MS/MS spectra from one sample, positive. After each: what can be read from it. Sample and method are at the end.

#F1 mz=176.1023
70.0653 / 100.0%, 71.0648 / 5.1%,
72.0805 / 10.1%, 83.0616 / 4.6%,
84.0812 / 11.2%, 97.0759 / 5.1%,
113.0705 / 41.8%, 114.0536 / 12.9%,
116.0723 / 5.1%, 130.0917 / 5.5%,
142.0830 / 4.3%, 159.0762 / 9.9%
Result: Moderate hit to Citrulline, NC(=O)NCCCC(N)C(=O)O; C6H13N3O3 as [M+H]+. The formula is firmer than the structure. It comes off at 16 s.
Peak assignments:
  70.0653 = C4H8N+ loss of C2H6N2O3
  113.0705 = C5H9N2O+ loss of CH5NO2
  114.0536 = C5H8NO2+ loss of CH6N2O
  159.0762 = C6H11N2O3+ loss of NH3

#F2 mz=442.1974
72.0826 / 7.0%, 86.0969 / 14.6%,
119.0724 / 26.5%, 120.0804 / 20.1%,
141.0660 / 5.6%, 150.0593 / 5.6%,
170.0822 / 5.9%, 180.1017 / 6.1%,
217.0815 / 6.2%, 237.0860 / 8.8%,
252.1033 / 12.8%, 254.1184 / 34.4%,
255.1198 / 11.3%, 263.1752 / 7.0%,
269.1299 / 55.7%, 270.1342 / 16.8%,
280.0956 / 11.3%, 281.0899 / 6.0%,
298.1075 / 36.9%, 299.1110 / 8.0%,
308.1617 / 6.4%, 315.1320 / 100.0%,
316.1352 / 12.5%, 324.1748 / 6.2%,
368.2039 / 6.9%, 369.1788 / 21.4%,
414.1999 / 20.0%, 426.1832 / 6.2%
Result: C23H28N3O6+; most likely C23H27N3O6 as [M+H]+. No structure assigned. It comes off at 146 s.
Peak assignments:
  86.0969 = C5H12N+
  120.0804 = C8H10N+
  141.0660 = C6H9N2O2+
  180.1017 = C10H14NO2+
  217.0815 = C8H13N2O5+
  237.0860 = C11H13N2O4+
  254.1184 = C16H16NO2+ loss of C7H12N2O4
  263.1752 = C15H23N2O2+ loss of C8H5NO4
  269.1299 = C21H17+ loss of C2H11N3O6
  280.0956 = C17H14NO3+ loss of C6H14N2O3
  281.0899 = C16H13N2O3+ loss of C7H15NO3
  298.1075 = C17H16NO4+ loss of C6H12N2O2
  315.1320 = C17H19N2O4+ loss of C6H9NO2
  369.1788 = C21H25N2O4+ loss of C2H3NO2
  414.1999 = C22H28N3O5+ loss of CO
Chance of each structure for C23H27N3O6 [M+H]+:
  CC(C)C1NC(=O)C(N)Cc2ccc(O)c(c2)Oc2ccc(cc2)CC(C(=O)O)NC1=O (in silico): 0.17
  something else: 0.83

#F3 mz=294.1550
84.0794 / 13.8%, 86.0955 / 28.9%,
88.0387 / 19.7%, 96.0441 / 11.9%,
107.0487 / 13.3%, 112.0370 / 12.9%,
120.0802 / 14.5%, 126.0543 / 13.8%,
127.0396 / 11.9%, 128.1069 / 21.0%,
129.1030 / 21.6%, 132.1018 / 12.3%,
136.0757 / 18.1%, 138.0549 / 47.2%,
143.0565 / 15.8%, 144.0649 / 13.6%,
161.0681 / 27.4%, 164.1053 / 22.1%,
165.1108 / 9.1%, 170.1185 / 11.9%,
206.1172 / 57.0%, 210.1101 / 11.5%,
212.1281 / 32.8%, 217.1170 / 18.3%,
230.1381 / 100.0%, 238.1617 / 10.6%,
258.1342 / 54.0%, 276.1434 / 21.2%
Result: C12H24NO7+; most likely C12H23NO7 as [M+H]+. No structure assigned. It comes off at 23 s.
Peak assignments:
  84.0794 = C5H10N+
  86.0955 = C5H12N+
  88.0387 = C3H6NO2+
  96.0441 = C5H6NO+ loss of C7H18O6
  107.0487 = C7H7O+ loss of C5H17NO6
  120.0802 = C8H10N+ loss of C4H14O7
  126.0543 = C6H8NO2+ loss of C6H16O5
  127.0396 = C6H7O3+ loss of C6H17NO4
  128.1069 = C7H14NO+ loss of C5H10O6
  132.1018 = C6H14NO2+ loss of C6H10O5
  136.0757 = C8H10NO+ loss of C4H14O6
  138.0549 = C7H8NO2+ loss of C5H16O5
  144.0649 = C6H10NO3+ loss of C6H14O4
  164.1053 = C10H14NO+ loss of C2H10O6
  210.1101 = C11H16NO3+ loss of CH8O4
  212.1281 = C11H18NO3+ loss of CH6O4
  230.1381 = C11H20NO4+ loss of CH2O2 + H2O
  258.1342 = C12H20NO5+ loss of 2 H2O
  276.1434 = C12H22NO6+ loss of H2O
Chance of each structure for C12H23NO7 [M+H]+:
  CC(C)CC(NC(C=O)C(O)C(O)C(O)CO)C(=O)O: 0.42
  CC(C)CC(NCC(=O)C(O)C(O)C(O)CO)C(=O)O: 0.06
  something else: 0.52

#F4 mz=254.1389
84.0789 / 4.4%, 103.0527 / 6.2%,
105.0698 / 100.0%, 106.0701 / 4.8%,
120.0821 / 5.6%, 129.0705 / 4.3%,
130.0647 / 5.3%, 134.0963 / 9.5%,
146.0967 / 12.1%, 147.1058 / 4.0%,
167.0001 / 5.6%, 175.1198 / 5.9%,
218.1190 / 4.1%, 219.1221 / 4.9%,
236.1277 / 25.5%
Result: C13H20NO4+; most likely C13H19NO4 as [M+H]+. No structure assigned. Class: Benzene and substituted derivatives. It comes off at 51 s.
Peak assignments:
  103.0527 = C8H7+ loss of C5H13NO4
  105.0698 = C8H9+ loss of C5H11NO4
  129.0705 = C10H9+ loss of C3H11NO4
  130.0647 = C9H8N+ loss of C4H12O4
  134.0963 = C9H12N+ loss of C4H8O4
  146.0967 = C10H12N+ loss of C3H8O4
  236.1277 = C13H18NO3+ loss of H2O

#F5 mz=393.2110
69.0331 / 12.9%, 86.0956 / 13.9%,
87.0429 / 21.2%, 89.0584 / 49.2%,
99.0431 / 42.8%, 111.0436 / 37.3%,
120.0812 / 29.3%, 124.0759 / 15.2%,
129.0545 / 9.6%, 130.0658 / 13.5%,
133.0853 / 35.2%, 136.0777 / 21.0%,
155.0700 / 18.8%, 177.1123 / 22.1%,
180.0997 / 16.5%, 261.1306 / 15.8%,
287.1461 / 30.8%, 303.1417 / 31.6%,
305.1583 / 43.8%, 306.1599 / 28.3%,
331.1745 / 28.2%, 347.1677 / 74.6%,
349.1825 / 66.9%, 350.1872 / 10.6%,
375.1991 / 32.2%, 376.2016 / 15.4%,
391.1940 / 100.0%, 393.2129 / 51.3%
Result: Level 4: C18H33O9+. It comes off at 213 s.
Peak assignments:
  69.0331 = C4H5O+
  87.0429 = C4H7O2+
  89.0584 = C4H9O2+
  99.0431 = C5H7O2+
  111.0436 = C6H7O2+
  129.0545 = C6H9O3+
  133.0853 = C6H13O3+
  155.0700 = C8H11O3+
  177.1123 = C8H17O4+
  261.1306 = C12H21O6+ loss of C6H12O3
  287.1461 = C14H23O6+ loss of C4H10O3
  303.1417 = C14H23O7+ loss of C4H10O2
  305.1583 = C14H25O7+ loss of C4H8O2
  331.1745 = C16H27O7+ loss of C2H6O2
  347.1677 = C16H27O8+ loss of C2H6O
  349.1825 = C16H29O8+ loss of C2H4O
  375.1991 = C18H31O8+ loss of H2O
  393.2129 = C18H33O9+ precursor

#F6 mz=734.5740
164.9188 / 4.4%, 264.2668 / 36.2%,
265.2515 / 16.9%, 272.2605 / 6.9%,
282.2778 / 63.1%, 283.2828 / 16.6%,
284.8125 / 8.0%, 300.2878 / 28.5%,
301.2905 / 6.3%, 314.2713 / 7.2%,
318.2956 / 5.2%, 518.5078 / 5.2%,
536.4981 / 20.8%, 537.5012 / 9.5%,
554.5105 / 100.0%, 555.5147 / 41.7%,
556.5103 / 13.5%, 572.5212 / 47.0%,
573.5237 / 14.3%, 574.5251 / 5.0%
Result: C40H80NO10+; most likely C40H79NO10 as [M+H]+. No structure assigned. Class: Sphingolipids. It comes off at 549 s.
Peak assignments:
  264.2668 = C18H34N+
  265.2515 = C18H33O+
  282.2778 = C18H36NO+
  300.2878 = C18H38NO2+
  536.4981 = C34H66NO3+ loss of C6H14O7
  554.5105 = C34H68NO4+ loss of C6H12O6
  556.5103 = C37H66NO2+ loss of C3H14O8
  572.5212 = C34H70NO5+ loss of C6H10O5

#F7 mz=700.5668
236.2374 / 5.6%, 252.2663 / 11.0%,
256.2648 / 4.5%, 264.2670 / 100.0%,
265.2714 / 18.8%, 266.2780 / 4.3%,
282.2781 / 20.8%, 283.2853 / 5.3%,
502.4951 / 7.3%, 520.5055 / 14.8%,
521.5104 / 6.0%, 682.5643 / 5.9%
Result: [M+H]+ of C40H77NO8. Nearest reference: HexCer 18:1;O2/16:0; the fit is partial. It comes off at 580 s.
Peak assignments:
  252.2663 = C17H34N+
  264.2670 = C18H34N+
  282.2781 = C18H36NO+
  502.4951 = C34H64NO+ loss of C6H14O7
  520.5055 = C34H66NO2+ loss of C6H12O6
  682.5643 = C40H76NO7+ loss of H2O

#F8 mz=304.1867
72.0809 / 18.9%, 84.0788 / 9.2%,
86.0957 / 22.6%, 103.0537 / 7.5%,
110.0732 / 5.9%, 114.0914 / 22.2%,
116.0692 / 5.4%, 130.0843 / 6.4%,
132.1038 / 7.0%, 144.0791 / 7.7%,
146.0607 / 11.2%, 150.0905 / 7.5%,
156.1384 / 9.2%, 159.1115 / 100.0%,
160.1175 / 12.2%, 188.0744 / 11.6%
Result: C13H26N3O5+; most likely C13H25N3O5 as [M+H]+. No structure assigned. It comes off at 45 s.
Peak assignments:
  72.0809 = C4H10N+
  86.0957 = C5H12N+
  103.0537 = C8H7+
  114.0914 = C6H12NO+ loss of C7H14N2O4
  116.0692 = C5H10NO2+ loss of C8H16N2O3
  144.0791 = C10H10N+ loss of C3H16N2O5
  146.0607 = C9H8NO+ loss of C4H18N2O4
  150.0905 = C9H12NO+ loss of C4H14N2O4
  156.1384 = C9H18NO+ loss of C4H8N2O4
  159.1115 = C7H15N2O2+ loss of C6H11NO3

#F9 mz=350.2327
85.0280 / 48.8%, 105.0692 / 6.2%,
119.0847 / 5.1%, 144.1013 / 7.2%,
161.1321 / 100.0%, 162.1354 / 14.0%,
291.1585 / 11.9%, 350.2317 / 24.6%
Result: Composition C20H32NO4+; not identified further. It comes off at 275 s.
Peak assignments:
  85.0280 = C4H5O2+
  105.0692 = C8H9+
  119.0847 = C9H11+
  144.1013 = C7H14NO2+
  161.1321 = C12H17+ loss of C8H15NO4
  291.1585 = C17H23O4+ loss of C3H9N
  350.2317 = C20H32NO4+ precursor

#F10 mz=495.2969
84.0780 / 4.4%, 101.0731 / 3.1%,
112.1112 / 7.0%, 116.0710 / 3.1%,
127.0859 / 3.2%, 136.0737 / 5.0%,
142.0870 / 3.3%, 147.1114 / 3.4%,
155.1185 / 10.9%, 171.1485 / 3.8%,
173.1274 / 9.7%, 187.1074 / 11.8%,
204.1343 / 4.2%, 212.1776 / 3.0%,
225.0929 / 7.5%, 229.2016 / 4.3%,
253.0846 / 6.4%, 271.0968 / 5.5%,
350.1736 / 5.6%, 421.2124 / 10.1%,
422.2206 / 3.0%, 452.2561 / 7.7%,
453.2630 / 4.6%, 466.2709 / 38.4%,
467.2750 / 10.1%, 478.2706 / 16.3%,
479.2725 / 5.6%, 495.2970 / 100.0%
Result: C28H39N4O4+; most likely C28H38N4O4 as [M+H]+. No structure assigned. It comes off at 166 s.
Peak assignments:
  112.1112 = C7H14N+
  116.0710 = C5H10NO2+
  127.0859 = C6H11N2O+
  142.0870 = C7H12NO2+
  147.1114 = C6H15N2O2+
  155.1185 = C8H15N2O+
  171.1485 = C9H19N2O+
  173.1274 = C8H17N2O2+
  187.1074 = C8H15N2O3+
  204.1343 = C8H18N3O3+
  229.2016 = C11H25N4O+
  253.0846 = C16H13O3+
  350.1736 = C22H24NO3+ loss of C6H15N3O
  421.2124 = C25H29N2O4+ loss of C3H10N2
  452.2561 = C26H34N3O4+ loss of C2H5N
  466.2709 = C27H36N3O4+ loss of CH3N
  478.2706 = C28H36N3O4+ loss of NH3
  495.2970 = C28H39N4O4+ precursor
Chance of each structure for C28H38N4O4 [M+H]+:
  O=C1CC2NCCCNCCCCN(CCCN1)C(=O)CCc1ccc(O)c(c1)Oc1ccc2cc1 (in silico): 0.14
  O=C1CC2NCCCNCCCCN(CCCN1)C(=O)C(Cc1ccc(O)cc1)c1cc2ccc1O (in silico): 0.03
  something else: 0.83

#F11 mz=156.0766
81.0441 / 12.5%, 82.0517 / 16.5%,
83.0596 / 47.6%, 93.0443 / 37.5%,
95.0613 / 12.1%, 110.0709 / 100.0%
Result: Putatively histidine (C6H9N3O2, [M+H]+): NC(Cc1cnc[nH]1)C(=O)O. Compound class: Organic acids and derivatives > Carboxylic acids and derivatives. It comes off at 12 s.
Peak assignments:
  81.0441 = C4H5N2+ loss of C2H5NO2
  83.0596 = C4H7N2+ loss of C2H3NO2
  93.0443 = C5H5N2+ loss of CH5NO2
  95.0613 = C5H7N2+ loss of CH3NO2
  110.0709 = C5H8N3+ histidine immonium

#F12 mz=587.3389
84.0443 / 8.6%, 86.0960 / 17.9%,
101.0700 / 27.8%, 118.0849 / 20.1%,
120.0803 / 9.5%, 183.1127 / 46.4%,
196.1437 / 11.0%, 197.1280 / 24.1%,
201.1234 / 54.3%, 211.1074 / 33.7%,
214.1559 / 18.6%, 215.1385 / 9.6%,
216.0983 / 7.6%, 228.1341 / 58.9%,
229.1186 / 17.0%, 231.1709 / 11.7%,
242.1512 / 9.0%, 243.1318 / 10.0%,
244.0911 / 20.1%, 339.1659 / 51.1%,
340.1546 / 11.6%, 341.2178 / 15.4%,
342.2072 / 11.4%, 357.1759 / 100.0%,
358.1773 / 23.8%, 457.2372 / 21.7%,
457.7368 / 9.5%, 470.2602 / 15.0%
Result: C26H47N6O9+; most likely C26H46N6O9 as [M+H]+. No structure assigned. Class: Carboxylic acids and derivatives. It comes off at 187 s.
Peak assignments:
  84.0443 = C4H6NO+
  86.0960 = C5H12N+
  101.0700 = C4H9N2O+
  118.0849 = C5H12NO2+
  120.0803 = C8H10N+
  183.1127 = C9H15N2O2+
  196.1437 = C10H18N3O+
  197.1280 = C10H17N2O2+
  201.1234 = C9H17N2O3+
  211.1074 = C10H15N2O3+
  215.1385 = C10H19N2O3+
  228.1341 = C10H18N3O3+
  231.1709 = C11H23N2O3+
  244.0911 = C9H14N3O5+
  357.1759 = C15H25N4O6+
  457.2372 = C19H33N6O7+ loss of C7H14O2
  470.2602 = C21H36N5O7+ loss of C5H11NO2

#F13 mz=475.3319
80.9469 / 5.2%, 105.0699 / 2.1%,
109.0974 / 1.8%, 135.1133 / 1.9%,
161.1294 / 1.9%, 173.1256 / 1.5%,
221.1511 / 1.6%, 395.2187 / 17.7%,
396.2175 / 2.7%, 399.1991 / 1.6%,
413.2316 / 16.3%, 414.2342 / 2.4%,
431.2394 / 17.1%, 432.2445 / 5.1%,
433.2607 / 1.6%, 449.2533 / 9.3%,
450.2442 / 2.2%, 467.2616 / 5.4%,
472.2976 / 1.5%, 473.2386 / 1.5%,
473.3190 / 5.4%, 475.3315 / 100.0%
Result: Unassigned. It comes off at 317 s.

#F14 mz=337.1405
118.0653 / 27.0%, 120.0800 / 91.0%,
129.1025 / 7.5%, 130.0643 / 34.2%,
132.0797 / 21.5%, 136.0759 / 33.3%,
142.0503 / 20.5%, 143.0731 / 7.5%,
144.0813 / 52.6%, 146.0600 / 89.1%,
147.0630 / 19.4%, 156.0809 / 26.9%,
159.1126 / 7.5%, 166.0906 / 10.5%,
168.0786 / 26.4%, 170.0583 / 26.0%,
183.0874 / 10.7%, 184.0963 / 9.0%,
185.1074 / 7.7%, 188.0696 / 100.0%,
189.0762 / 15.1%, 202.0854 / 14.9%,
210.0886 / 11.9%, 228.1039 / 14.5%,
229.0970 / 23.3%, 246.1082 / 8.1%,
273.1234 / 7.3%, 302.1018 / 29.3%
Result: C16H21N2O6+; most likely C16H20N2O6 as [M+H]+. No structure assigned. It comes off at 51 s.
Peak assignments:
  118.0653 = C8H8N+
  120.0800 = C8H10N+
  129.1025 = C6H13N2O+
  130.0643 = C9H8N+
  132.0797 = C9H10N+
  136.0759 = C8H10NO+
  142.0503 = C6H8NO3+ loss of C10H13NO3
  144.0813 = C10H10N+ loss of C6H11NO6
  146.0600 = C9H8NO+ loss of C7H13NO5
  156.0809 = C11H10N+ loss of C5H11NO6
  159.1126 = C7H15N2O2+ loss of C9H6O4
  170.0583 = C11H8NO+ loss of C5H13NO5
  184.0963 = C9H14NO3+ loss of C7H7NO3
  185.1074 = C12H13N2+ loss of C4H8O6
  188.0696 = C11H10NO2+ loss of C5H11NO4
  189.0762 = C8H13O5+ loss of C8H8N2O
  202.0854 = C12H12NO2+ loss of C4H9NO4
  229.0970 = C13H13N2O2+ loss of C3H8O4
  273.1234 = C15H17N2O3+ loss of CH2O2 + H2O
  302.1018 = C16H16NO5+ loss of H2O + NH3
Chance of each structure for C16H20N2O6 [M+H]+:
  NC(Cc1cn(C2OCC(O)C(O)C2O)c2ccccc12)C(=O)O: 0.11
  NC(Cc1cn(C2OC(CO)C(O)C2O)c2ccccc12)C(=O)O (in silico): 0.09
  O=C(O)C1Cc2c([nH]c3ccccc23)C(C(O)C(O)C(O)CO)N1: 0.08
  NC(Cc1c(C2OCC(O)C(O)C2O)[nH]c2ccccc12)C(=O)O: 0.07
  something else: 0.65

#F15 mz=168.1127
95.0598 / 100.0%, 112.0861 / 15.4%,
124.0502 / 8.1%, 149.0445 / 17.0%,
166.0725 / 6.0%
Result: C8H14N3O+; most likely C8H13N3O as [M+H]+. No structure assigned. It comes off at 16 s.
Peak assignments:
  95.0598 = C5H7N2+ loss of C3H7NO
  112.0861 = C5H10N3+ loss of C3H4O
  124.0502 = C5H6N3O+ loss of C3H8

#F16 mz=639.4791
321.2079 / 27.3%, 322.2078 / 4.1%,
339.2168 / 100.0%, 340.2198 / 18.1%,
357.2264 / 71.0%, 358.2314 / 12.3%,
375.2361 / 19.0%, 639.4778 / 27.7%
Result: No confident match or formula. It comes off at 422 s.

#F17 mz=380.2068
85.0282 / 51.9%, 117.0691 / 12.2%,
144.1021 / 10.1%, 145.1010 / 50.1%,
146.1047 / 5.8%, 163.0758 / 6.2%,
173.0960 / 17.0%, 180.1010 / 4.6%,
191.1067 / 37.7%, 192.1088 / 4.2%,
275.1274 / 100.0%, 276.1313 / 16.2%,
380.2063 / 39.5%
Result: C20H30NO6+; most likely C20H29NO6 as [M+H]+. No structure assigned. Class: Fatty Acyls. It comes off at 208 s.
Peak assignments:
  85.0282 = C4H5O2+
  117.0691 = C9H9+
  144.1021 = C7H14NO2+
  145.1010 = C11H13+
  163.0758 = C10H11O2+
  173.0960 = C12H13O+
  180.1010 = C10H14NO2+
  191.1067 = C12H15O2+ loss of C8H15NO4
  275.1274 = C16H19O4+ loss of C4H11NO2
  380.2063 = C20H30NO6+ precursor
Chance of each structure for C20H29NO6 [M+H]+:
  CC(Cc1ccc(C(C)C(=O)O)cc1)C(=O)OC(CC(=O)[O-])C[N+](C)(C)C (in silico): 0.12
  CC(Cc1ccc(C(C)C(=O)OC(CC(=O)[O-])C[N+](C)(C)C)cc1)C(=O)O (in silico): 0.06
  something else: 0.82

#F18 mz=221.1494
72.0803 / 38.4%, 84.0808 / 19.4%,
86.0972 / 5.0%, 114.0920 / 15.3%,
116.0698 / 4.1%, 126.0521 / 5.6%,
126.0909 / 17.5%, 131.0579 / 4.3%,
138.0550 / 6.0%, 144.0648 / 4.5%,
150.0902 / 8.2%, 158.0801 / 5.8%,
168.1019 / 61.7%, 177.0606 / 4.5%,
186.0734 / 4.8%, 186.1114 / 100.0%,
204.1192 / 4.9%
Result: C9H21N2O4+; most likely C9H20N2O4 as [M+H]+. No structure assigned. It comes off at 15 s.
Peak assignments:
  72.0803 = C4H10N+ loss of C5H11NO4
  84.0808 = C5H10N+ loss of C4H11NO4
  86.0972 = C5H12N+ loss of C4H9NO4
  114.0920 = C6H12NO+ loss of C3H9NO3
  116.0698 = C5H10NO2+ loss of C4H11NO2
  126.0909 = C7H12NO+ loss of C2H9NO3
  144.0648 = C6H10NO3+ loss of C3H11NO
  150.0902 = C9H12NO+ loss of H9NO3
  158.0801 = C7H12NO3+ loss of C2H9NO
  168.1019 = C9H14NO2+ loss of 2 H2O + NH3
  186.1114 = C9H16NO3+ loss of H2O + NH3
Chance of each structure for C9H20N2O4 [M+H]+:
  NCCCCNCC(=O)C(O)C(O)CO (in silico): 0.18
  something else: 0.82

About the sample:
Species: Homo sapiens
Acquired on: maXis
Preparation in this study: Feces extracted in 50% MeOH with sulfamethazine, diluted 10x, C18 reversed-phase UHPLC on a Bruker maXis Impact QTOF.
Extract: 50% methanol
Material: feces
Treatment: no buffer
Method: C18 RP-UHPLC, Bruker maXis Impact
Clinical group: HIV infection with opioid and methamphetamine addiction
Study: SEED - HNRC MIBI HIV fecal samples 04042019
